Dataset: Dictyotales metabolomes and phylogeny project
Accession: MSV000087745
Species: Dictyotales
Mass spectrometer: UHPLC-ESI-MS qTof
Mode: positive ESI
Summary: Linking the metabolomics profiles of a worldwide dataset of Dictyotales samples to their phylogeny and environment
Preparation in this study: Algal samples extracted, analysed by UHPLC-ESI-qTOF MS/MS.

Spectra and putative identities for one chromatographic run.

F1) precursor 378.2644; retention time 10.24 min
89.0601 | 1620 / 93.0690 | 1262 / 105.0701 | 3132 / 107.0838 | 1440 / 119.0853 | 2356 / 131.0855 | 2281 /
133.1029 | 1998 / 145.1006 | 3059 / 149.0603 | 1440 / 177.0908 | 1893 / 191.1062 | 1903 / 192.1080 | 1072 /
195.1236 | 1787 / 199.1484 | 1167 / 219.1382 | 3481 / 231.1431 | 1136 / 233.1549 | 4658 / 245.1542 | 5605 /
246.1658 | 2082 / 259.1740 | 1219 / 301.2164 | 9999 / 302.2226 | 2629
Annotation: Likely formula C22H32O4 ([M+NH4]+, ion C22H36NO4+). Confidence 0.95.
Peaks: 93.0690 = C7H9+ | 105.0701 = C8H9+ | 119.0853 = C9H11+ | 131.0855 = C10H11+ | 145.1006 = C11H13+ | 149.0603 = C9H9O2+ | 177.0908 = C11H13O2+ | 191.1062 = C12H15O2+ | 199.1484 = C15H19+ | 219.1382 = C14H19O2+ | 233.1549 = C15H21O2+ | 245.1542 = C16H21O2+ | 301.2164 = C20H29O2+

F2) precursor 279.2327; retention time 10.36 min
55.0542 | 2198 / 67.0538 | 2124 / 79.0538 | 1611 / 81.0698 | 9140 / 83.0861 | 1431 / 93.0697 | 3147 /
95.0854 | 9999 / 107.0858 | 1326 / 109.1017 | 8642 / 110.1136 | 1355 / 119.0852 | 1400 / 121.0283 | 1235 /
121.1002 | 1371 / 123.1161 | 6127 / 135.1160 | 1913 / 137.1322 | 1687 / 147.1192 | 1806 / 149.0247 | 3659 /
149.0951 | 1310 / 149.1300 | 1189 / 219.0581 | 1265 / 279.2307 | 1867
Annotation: The ion is C18H31O2+. Likely class: Fatty Acyls. Confidence 1.00.
Peaks: 55.0542 = C4H7+ | 67.0538 = C5H7+ | 79.0538 = C6H7+ | 81.0698 = C6H9+ | 83.0861 = C6H11+ | 93.0697 = C7H9+ | 95.0854 = C7H11+ | 107.0858 = C8H11+ | 109.1017 = C8H13+ | 119.0852 = C9H11+ | 123.1161 = C9H15+ | 135.1160 = C10H15+ | 137.1322 = C10H17+ | 279.2307 = C18H31O2+ (precursor)

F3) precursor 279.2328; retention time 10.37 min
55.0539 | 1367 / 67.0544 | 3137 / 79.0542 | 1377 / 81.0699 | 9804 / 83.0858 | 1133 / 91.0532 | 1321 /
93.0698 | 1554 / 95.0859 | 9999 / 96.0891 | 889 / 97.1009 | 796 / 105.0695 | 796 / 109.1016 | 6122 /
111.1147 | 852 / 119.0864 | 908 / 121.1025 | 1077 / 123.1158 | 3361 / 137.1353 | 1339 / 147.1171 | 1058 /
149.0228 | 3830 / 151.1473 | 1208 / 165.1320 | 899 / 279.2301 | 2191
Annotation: The ion is C18H31O2+. Confidence 1.00.
Peaks: 55.0539 = C4H7+ | 67.0544 = C5H7+ | 79.0542 = C6H7+ | 81.0699 = C6H9+ | 83.0858 = C6H11+ | 93.0698 = C7H9+ | 95.0859 = C7H11+ | 97.1009 = C7H13+ | 105.0695 = C8H9+ | 109.1016 = C8H13+ | 119.0864 = C9H11+ | 147.1171 = C11H15+ | 279.2301 = C18H31O2+ (precursor)

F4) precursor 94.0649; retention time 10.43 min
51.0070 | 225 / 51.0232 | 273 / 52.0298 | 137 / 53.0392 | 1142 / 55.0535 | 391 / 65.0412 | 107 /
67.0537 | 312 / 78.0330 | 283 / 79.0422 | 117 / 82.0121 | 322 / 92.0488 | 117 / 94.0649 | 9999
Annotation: The ion is C6H8N+. Likely class: Pyridines and derivatives. Confidence 1.00.
Peaks: 51.0232 = C4H3+ | 53.0392 = C4H5+ | 55.0535 = C4H7+ | 67.0537 = C5H7+ | 78.0330 = C5H4N+ | 79.0422 = C5H5N+• | 94.0649 = C6H8N+ (precursor)

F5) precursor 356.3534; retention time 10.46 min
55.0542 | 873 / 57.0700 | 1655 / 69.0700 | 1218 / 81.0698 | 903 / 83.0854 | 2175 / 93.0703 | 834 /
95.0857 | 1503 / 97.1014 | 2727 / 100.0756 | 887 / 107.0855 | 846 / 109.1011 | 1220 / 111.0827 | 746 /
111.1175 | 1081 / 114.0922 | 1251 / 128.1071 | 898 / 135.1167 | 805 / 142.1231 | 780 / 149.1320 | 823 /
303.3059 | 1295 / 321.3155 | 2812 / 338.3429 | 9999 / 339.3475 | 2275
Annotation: Likely formula C22H45NO2 ([M+H]+, ion C22H46NO2+). Confidence 0.88.
Peaks: 55.0542 = C4H7+ | 57.0700 = C4H9+ | 69.0700 = C5H9+ | 81.0698 = C6H9+ | 83.0854 = C6H11+ | 93.0703 = C7H9+ | 95.0857 = C7H11+ | 97.1014 = C7H13+ | 100.0756 = C5H10NO+ | 107.0855 = C8H11+ | 109.1011 = C8H13+ | 111.1175 = C8H15+ | 114.0922 = C6H12NO+ | 128.1071 = C7H14NO+ | 135.1167 = C10H15+ | 142.1231 = C8H16NO+ | 149.1320 = C11H17+ | 303.3059 = C22H39+ | 321.3155 = C22H41O+ | 338.3429 = C22H44NO+

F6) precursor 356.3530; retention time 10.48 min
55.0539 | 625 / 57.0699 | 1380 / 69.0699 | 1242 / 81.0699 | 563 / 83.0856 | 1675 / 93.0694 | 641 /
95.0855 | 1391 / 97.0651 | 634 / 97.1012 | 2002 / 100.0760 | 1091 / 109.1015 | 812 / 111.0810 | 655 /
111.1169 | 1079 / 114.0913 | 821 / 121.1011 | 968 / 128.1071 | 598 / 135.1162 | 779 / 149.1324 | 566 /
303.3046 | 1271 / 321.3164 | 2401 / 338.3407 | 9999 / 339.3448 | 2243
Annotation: The ion is C22H46NO2+. Likely class: Fatty Acyls. Confidence 1.00.
Peaks: 55.0539 = C4H7+ | 57.0699 = C4H9+ | 69.0699 = C5H9+ | 81.0699 = C6H9+ | 83.0856 = C6H11+ | 93.0694 = C7H9+ | 95.0855 = C7H11+ | 97.0651 = C6H9O+ | 97.1012 = C7H13+ | 100.0760 = C5H10NO+ | 109.1015 = C8H13+ | 111.0810 = C7H11O+ | 111.1169 = C8H15+ | 114.0913 = C6H12NO+ | 121.1011 = C9H13+ | 128.1071 = C7H14NO+ | 135.1162 = C10H15+ | 149.1324 = C11H17+ | 303.3046 = C22H39+ | 321.3164 = C22H41O+ | 338.3407 = C22H44NO+

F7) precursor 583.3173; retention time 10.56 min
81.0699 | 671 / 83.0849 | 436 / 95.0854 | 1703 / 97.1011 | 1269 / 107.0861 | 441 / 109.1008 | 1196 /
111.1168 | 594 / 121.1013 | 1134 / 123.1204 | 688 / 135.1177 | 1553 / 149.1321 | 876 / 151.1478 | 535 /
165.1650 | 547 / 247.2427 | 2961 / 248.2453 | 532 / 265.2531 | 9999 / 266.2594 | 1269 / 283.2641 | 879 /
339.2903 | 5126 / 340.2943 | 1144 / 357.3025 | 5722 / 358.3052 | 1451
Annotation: Likely formula C27H50O11S ([M+H]+, ion C27H51O11S+). Likely class: Glycerolipids. Confidence 0.91.
Peaks: 81.0699 = C6H9+ | 83.0849 = C6H11+ | 95.0854 = C7H11+ | 97.1011 = C7H13+ | 107.0861 = C8H11+ | 109.1008 = C8H13+ | 111.1168 = C8H15+ | 121.1013 = C9H13+ | 135.1177 = C10H15+ | 149.1321 = C11H17+ | 151.1478 = C11H19+ | 247.2427 = C18H31+ | 265.2531 = C18H33O+ | 283.2641 = C18H35O2+ | 339.2903 = C21H39O3+

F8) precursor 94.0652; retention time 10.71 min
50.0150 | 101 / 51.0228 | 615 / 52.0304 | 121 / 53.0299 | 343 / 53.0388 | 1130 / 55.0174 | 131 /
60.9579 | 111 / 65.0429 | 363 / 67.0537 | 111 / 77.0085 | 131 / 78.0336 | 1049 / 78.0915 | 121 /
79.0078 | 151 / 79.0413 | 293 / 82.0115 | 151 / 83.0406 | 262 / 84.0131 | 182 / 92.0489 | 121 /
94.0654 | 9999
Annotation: The ion is C6H8N+. Confidence 1.00.
Peaks: 51.0228 = C4H3+ | 53.0388 = C4H5+ | 67.0537 = C5H7+ | 78.0336 = C5H4N+ | 79.0413 = C5H5N+• | 94.0654 = C6H8N+ (precursor)

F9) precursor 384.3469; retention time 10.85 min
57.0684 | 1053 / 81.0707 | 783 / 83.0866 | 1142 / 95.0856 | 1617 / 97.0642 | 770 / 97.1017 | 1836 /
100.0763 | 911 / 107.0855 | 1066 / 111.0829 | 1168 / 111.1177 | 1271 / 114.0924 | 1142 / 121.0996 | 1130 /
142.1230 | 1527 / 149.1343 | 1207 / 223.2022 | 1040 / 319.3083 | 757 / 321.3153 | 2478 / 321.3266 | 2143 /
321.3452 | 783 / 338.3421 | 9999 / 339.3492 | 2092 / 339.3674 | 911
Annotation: The ion is C23H46NO3+. Confidence 1.00.
Peaks: 81.0707 = C6H9+ | 83.0866 = C6H11+ | 95.0856 = C7H11+ | 97.0642 = C6H9O+ | 97.1017 = C7H13+ | 100.0763 = C5H10NO+ | 107.0855 = C8H11+ | 111.1177 = C8H15+ | 114.0924 = C6H12NO+ | 142.1230 = C8H16NO+ | 321.3153 = C22H41O+ | 338.3421 = C22H44NO+

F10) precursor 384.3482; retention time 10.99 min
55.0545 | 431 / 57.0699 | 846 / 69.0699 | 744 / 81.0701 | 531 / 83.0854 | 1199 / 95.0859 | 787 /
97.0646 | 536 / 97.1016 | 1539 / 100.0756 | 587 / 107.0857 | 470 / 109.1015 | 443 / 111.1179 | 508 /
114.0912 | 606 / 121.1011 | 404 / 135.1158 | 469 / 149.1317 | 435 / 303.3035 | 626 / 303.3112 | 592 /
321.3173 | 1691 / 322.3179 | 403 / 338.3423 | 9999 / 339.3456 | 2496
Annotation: Likely formula C23H45NO3 ([M+H]+, ion C23H46NO3+). Confidence 0.99.
Peaks: 55.0545 = C4H7+ | 57.0699 = C4H9+ | 69.0699 = C5H9+ | 81.0701 = C6H9+ | 83.0854 = C6H11+ | 95.0859 = C7H11+ | 97.0646 = C6H9O+ | 97.1016 = C7H13+ | 100.0756 = C5H10NO+ | 107.0857 = C8H11+ | 109.1015 = C8H13+ | 111.1179 = C8H15+ | 114.0912 = C6H12NO+ | 121.1011 = C9H13+ | 149.1317 = C11H17+ | 338.3423 = C22H44NO+

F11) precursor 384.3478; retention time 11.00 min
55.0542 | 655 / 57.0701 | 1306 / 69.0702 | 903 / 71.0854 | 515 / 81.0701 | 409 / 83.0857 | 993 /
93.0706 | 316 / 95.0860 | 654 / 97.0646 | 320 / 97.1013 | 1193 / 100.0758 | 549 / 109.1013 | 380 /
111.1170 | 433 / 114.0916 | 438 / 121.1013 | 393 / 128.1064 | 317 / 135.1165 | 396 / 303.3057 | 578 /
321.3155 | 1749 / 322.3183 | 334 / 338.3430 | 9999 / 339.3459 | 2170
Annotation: Likely formula C23H45NO3 ([M+H]+, ion C23H46NO3+). Likely class: Fatty Acyls. Confidence 0.95.
Peaks: 55.0542 = C4H7+ | 57.0701 = C4H9+ | 69.0702 = C5H9+ | 71.0854 = C5H11+ | 81.0701 = C6H9+ | 83.0857 = C6H11+ | 95.0860 = C7H11+ | 97.1013 = C7H13+ | 100.0758 = C5H10NO+ | 111.1170 = C8H15+ | 114.0916 = C6H12NO+ | 303.3057 = C22H39+ | 321.3155 = C22H41O+ | 338.3430 = C22H44NO+

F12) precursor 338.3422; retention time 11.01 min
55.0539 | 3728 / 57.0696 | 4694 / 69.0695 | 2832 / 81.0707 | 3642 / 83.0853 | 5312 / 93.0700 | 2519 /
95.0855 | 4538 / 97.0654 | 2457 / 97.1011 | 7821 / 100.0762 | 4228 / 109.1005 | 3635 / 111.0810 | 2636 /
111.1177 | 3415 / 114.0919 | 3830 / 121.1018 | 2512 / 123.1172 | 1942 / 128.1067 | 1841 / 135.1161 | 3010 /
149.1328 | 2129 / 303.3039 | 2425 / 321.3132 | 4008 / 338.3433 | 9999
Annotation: The ion is C22H44NO+. Likely class: Fatty Acyls. Confidence 1.00.
Peaks: 55.0539 = C4H7+ | 57.0696 = C4H9+ | 69.0695 = C5H9+ | 81.0707 = C6H9+ | 83.0853 = C6H11+ | 93.0700 = C7H9+ | 95.0855 = C7H11+ | 97.0654 = C6H9O+ | 97.1011 = C7H13+ | 100.0762 = C5H10NO+ | 109.1005 = C8H13+ | 111.0810 = C7H11O+ | 111.1177 = C8H15+ | 114.0919 = C6H12NO+ | 121.1018 = C9H13+ | 123.1172 = C9H15+ | 128.1067 = C7H14NO+ | 135.1161 = C10H15+ | 149.1328 = C11H17+ | 303.3039 = C22H39+ | 338.3433 = C22H44NO+ (precursor)

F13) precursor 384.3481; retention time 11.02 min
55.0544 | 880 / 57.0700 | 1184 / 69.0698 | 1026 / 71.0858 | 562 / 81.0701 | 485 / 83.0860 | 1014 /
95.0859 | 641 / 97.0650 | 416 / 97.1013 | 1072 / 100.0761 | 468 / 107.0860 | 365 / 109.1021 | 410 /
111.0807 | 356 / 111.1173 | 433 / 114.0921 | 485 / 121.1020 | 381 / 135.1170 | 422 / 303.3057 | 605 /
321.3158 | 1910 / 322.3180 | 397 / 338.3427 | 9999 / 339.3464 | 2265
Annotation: Likely formula C23H45NO3 ([M+H]+, ion C23H46NO3+). Likely class: Fatty Acyls. Confidence 0.95.
Peaks: 55.0544 = C4H7+ | 57.0700 = C4H9+ | 69.0698 = C5H9+ | 71.0858 = C5H11+ | 81.0701 = C6H9+ | 83.0860 = C6H11+ | 95.0859 = C7H11+ | 97.0650 = C6H9O+ | 97.1013 = C7H13+ | 100.0761 = C5H10NO+ | 109.1021 = C8H13+ | 111.1173 = C8H15+ | 114.0921 = C6H12NO+ | 135.1170 = C10H15+ | 303.3057 = C22H39+ | 321.3158 = C22H41O+ | 338.3427 = C22H44NO+

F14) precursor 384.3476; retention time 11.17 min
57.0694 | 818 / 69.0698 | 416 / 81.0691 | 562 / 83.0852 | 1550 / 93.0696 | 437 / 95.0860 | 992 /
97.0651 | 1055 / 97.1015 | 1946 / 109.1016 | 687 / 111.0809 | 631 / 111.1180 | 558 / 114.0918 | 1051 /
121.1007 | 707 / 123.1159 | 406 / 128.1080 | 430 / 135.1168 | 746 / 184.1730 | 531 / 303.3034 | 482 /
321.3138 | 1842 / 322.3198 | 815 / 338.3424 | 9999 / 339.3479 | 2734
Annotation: Likely formula C23H45NO3 ([M+H]+, ion C23H46NO3+). Confidence 0.98.
Peaks: 57.0694 = C4H9+ | 69.0698 = C5H9+ | 81.0691 = C6H9+ | 83.0852 = C6H11+ | 93.0696 = C7H9+ | 95.0860 = C7H11+ | 97.0651 = C6H9O+ | 97.1015 = C7H13+ | 109.1016 = C8H13+ | 111.0809 = C7H11O+ | 114.0918 = C6H12NO+ | 121.1007 = C9H13+ | 128.1080 = C7H14NO+ | 135.1168 = C10H15+ | 338.3424 = C22H44NO+

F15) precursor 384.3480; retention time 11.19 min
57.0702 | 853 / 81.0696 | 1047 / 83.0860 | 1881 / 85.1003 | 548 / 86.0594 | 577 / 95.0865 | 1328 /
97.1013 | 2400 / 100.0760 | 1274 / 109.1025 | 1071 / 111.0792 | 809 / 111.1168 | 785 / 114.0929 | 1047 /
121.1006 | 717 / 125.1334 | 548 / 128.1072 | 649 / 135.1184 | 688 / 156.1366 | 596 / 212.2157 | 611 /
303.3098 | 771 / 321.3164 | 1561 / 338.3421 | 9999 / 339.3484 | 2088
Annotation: Likely formula C23H45NO3 ([M+H]+, ion C23H46NO3+). Confidence 0.94.
Peaks: 57.0702 = C4H9+ | 81.0696 = C6H9+ | 83.0860 = C6H11+ | 86.0594 = C4H8NO+ | 95.0865 = C7H11+ | 97.1013 = C7H13+ | 100.0760 = C5H10NO+ | 111.1168 = C8H15+ | 121.1006 = C9H13+ | 125.1334 = C9H17+ | 128.1072 = C7H14NO+ | 321.3164 = C22H41O+ | 338.3421 = C22H44NO+
Ranked candidates for C23H45NO3 [M+H]+: 23-amino-23-oxotricosanoic acid, NC(=O)CCCCCCCCCCCCCCCCCCCCCC(=O)O: 9% | 2-amino-8-oxotricosanoic acid, CCCCCCCCCCCCCCCC(=O)CCCCCC(N)C(=O)O: 5% | something else: 86%

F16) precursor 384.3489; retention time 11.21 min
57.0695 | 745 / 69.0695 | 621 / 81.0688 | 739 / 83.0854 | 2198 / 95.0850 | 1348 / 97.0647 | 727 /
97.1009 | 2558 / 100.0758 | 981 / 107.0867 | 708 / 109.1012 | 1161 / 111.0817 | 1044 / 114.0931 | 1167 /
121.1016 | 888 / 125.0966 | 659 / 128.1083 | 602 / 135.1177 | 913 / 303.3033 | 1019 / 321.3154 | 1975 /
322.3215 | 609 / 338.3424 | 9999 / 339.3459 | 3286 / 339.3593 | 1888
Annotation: Likely formula C23H45NO3 ([M+H]+, ion C23H46NO3+). Confidence 0.93.
Peaks: 57.0695 = C4H9+ | 69.0695 = C5H9+ | 83.0854 = C6H11+ | 95.0850 = C7H11+ | 97.0647 = C6H9O+ | 97.1009 = C7H13+ | 100.0758 = C5H10NO+ | 109.1012 = C8H13+ | 121.1016 = C9H13+ | 125.0966 = C8H13O+ | 135.1177 = C10H15+ | 321.3154 = C22H41O+ | 338.3424 = C22H44NO+
Ranked candidates for C23H45NO3 [M+H]+: 23-amino-23-oxotricosanoic acid, NC(=O)CCCCCCCCCCCCCCCCCCCCCC(=O)O: 14% | something else: 86%

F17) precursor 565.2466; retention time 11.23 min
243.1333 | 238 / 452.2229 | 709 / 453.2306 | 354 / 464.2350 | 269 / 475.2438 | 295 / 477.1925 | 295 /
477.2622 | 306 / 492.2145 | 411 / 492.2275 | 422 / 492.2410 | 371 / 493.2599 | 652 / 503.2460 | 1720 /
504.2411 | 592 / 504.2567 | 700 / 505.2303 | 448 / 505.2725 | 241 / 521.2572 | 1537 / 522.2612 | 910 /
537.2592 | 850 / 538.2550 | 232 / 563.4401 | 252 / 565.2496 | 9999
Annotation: Unassigned.

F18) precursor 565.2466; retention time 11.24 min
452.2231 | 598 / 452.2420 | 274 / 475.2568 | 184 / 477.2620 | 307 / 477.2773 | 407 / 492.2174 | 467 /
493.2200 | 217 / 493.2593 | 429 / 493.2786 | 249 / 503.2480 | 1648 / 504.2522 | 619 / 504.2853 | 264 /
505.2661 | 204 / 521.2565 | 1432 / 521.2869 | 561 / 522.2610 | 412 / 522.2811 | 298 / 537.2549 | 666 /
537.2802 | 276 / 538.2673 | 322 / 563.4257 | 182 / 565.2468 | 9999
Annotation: Unassigned.

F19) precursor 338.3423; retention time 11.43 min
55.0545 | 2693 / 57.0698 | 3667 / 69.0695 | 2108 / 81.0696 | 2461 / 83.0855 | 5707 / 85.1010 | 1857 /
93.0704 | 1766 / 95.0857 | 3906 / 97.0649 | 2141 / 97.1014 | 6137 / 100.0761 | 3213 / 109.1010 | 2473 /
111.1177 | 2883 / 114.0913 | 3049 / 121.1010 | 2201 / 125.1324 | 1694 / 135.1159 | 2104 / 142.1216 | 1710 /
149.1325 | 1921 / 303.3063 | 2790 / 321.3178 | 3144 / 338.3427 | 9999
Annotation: Lipid FA 22:1 amide (C22H43NO, [M+H]+), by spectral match.
Peaks: 55.0545 = C4H7+ | 57.0698 = C4H9+ | 69.0695 = C5H9+ | 81.0696 = C6H9+ | 83.0855 = C6H11+ | 85.1010 = C6H13+ | 93.0704 = C7H9+ | 95.0857 = C7H11+ | 97.0649 = C6H9O+ | 97.1014 = C7H13+ | 100.0761 = C5H10NO+ | 109.1010 = C8H13+ | 111.1177 = C8H15+ | 114.0913 = C6H12NO+ | 121.1010 = C9H13+ | 125.1324 = C9H17+ | 149.1325 = C11H17+ | 303.3063 = C22H39+ | 338.3427 = C22H44NO+ (precursor)

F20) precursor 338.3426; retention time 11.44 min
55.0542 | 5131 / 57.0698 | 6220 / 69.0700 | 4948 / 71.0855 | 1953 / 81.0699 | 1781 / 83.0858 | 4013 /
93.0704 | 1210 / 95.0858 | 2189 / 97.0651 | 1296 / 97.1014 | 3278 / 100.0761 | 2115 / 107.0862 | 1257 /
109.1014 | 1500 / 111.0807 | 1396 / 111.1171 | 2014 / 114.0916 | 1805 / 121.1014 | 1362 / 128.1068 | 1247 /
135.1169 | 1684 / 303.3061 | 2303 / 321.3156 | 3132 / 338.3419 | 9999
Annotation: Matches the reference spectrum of FA 22:1 amide: C22H43NO, ion [M+H]+. Compound class: fatty acid amide.
Peaks: 55.0542 = C4H7+ | 57.0698 = C4H9+ | 69.0700 = C5H9+ | 71.0855 = C5H11+ | 81.0699 = C6H9+ | 83.0858 = C6H11+ | 93.0704 = C7H9+ | 95.0858 = C7H11+ | 97.0651 = C6H9O+ | 97.1014 = C7H13+ | 100.0761 = C5H10NO+ | 107.0862 = C8H11+ | 109.1014 = C8H13+ | 111.0807 = C7H11O+ | 111.1171 = C8H15+ | 114.0916 = C6H12NO+ | 121.1014 = C9H13+ | 128.1068 = C7H14NO+ | 135.1169 = C10H15+ | 303.3061 = C22H39+ | 321.3156 = C22H41O+ | 338.3419 = C22H44NO+ (precursor)

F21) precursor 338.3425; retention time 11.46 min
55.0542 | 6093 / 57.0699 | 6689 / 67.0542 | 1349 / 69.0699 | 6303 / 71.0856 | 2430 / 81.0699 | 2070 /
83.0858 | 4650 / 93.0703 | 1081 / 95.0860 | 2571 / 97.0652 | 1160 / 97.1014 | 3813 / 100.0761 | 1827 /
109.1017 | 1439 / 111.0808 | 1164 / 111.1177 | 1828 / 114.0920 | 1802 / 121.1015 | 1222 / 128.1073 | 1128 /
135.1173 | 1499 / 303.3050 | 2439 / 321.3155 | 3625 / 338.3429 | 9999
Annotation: The ion is C22H44NO+. Likely class: Fatty Acyls. Confidence 1.00.
Peaks: 55.0542 = C4H7+ | 57.0699 = C4H9+ | 67.0542 = C5H7+ | 69.0699 = C5H9+ | 71.0856 = C5H11+ | 81.0699 = C6H9+ | 83.0858 = C6H11+ | 93.0703 = C7H9+ | 95.0860 = C7H11+ | 97.0652 = C6H9O+ | 97.1014 = C7H13+ | 100.0761 = C5H10NO+ | 109.1017 = C8H13+ | 111.0808 = C7H11O+ | 111.1177 = C8H15+ | 114.0920 = C6H12NO+ | 121.1015 = C9H13+ | 128.1073 = C7H14NO+ | 135.1173 = C10H15+ | 303.3050 = C22H39+ | 321.3155 = C22H41O+ | 338.3429 = C22H44NO+ (precursor)

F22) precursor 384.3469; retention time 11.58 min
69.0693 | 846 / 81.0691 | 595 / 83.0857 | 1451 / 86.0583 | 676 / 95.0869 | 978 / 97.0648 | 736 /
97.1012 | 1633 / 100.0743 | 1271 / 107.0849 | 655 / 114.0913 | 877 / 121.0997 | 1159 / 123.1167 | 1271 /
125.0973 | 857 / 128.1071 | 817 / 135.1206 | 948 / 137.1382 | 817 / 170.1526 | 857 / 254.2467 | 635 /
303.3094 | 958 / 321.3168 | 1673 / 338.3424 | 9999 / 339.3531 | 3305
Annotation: The ion is C23H46NO3+. Confidence 1.00.
Peaks: 69.0693 = C5H9+ | 81.0691 = C6H9+ | 83.0857 = C6H11+ | 97.0648 = C6H9O+ | 97.1012 = C7H13+ | 107.0849 = C8H11+ | 114.0913 = C6H12NO+ | 123.1167 = C9H15+ | 128.1071 = C7H14NO+ | 321.3168 = C22H41O+ | 338.3424 = C22H44NO+

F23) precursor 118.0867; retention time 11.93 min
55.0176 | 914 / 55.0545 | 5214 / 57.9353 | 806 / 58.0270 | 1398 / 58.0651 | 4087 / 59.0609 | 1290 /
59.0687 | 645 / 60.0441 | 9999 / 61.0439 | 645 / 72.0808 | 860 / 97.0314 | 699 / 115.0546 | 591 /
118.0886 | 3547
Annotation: The ion is C5H12NO2+. Confidence 0.91.
Peaks: 55.0176 = C3H3O+ | 55.0545 = C4H7+ | 58.0651 = C3H8N+ | 60.0441 = C2H6NO+ | 72.0808 = C4H10N+

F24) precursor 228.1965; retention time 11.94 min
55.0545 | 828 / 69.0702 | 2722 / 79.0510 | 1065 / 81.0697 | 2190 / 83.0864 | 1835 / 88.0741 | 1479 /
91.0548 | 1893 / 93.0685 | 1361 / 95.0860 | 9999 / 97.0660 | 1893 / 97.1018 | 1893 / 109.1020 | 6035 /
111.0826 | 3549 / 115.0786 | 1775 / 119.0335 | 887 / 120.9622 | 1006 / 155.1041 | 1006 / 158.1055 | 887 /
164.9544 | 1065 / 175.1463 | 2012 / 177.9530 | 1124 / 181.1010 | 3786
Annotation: The ion is C13H26NO2+. Confidence 0.95.
Peaks: 55.0545 = C4H7+ | 69.0702 = C5H9+ | 81.0697 = C6H9+ | 83.0864 = C6H11+ | 91.0548 = C7H7+ | 95.0860 = C7H11+ | 97.1018 = C7H13+ | 109.1020 = C8H13+

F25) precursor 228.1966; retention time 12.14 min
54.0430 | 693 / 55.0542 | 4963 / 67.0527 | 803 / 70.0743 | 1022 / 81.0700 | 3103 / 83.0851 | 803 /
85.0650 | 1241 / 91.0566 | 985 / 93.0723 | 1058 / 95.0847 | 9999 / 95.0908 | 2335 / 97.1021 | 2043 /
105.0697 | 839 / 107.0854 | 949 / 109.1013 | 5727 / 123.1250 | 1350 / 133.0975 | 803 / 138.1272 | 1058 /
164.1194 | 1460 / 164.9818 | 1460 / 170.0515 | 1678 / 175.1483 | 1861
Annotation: The ion is C13H26NO2+. Confidence 0.98.
Peaks: 55.0542 = C4H7+ | 81.0700 = C6H9+ | 83.0851 = C6H11+ | 85.0650 = C5H9O+ | 95.0847 = C7H11+ | 97.1021 = C7H13+ | 105.0697 = C8H9+ | 107.0854 = C8H11+ | 109.1013 = C8H13+ | 138.1272 = C9H16N+ | 164.1194 = C11H16O+• | 175.1483 = C13H19+
Ranked candidates for C13H25NO2 [M+H]+: 13-aminotridec-8-enoic acid, NCCCCC=CCCCCCCC(=O)O: 17% | something else: 83%
